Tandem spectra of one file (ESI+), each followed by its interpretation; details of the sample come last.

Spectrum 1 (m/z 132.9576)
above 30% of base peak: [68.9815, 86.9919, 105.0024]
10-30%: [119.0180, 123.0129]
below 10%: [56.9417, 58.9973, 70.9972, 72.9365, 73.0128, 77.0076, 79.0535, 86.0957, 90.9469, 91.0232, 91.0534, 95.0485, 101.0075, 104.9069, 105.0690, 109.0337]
Unknown. tR 11.6 min.

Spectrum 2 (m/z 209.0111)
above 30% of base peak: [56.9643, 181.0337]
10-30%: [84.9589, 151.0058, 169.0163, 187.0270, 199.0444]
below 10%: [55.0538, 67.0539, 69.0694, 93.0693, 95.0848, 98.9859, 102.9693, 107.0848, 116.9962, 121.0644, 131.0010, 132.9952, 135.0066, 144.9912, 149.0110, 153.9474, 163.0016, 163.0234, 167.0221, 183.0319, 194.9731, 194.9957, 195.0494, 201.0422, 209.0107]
No annotation. tR 11.5 min.

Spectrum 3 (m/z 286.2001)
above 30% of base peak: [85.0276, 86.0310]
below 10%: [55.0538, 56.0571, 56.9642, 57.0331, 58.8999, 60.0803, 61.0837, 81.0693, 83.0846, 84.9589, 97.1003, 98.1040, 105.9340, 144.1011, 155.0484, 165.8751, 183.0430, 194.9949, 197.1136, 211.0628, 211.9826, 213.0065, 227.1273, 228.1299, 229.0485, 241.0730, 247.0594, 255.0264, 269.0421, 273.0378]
acylcarnitine; CAR 8:1; C15H27NO4; [M+H]+. tR 11.5 min.

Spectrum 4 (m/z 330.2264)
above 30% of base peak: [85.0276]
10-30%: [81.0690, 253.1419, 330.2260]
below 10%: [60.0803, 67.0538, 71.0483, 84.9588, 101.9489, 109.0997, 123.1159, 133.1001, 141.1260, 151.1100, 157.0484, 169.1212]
Level 3: CAR 10:1;O | C17H31NO5 | [M+H]+. tR 11.6 min.

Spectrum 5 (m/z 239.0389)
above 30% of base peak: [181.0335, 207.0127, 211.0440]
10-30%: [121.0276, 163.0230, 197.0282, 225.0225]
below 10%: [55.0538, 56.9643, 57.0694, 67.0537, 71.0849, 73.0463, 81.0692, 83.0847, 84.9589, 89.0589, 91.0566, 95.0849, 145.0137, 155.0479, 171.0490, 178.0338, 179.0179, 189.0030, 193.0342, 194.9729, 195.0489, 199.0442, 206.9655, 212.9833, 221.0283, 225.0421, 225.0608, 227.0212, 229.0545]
Ion C7H11O9+; neutral C7H10O9, RDBE 3; structure open. tR 11.5 min.

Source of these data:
Source: Homo sapiens
MS platform: Orbitrap Fusion Lumos
Study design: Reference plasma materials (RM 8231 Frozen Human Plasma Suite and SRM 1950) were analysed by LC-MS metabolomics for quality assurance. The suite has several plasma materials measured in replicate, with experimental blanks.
Material: plasma (NIST SRM 1950)
Extract: cold ethanol protein precipitation
Method: C18 HSS T3, positive mode
Project: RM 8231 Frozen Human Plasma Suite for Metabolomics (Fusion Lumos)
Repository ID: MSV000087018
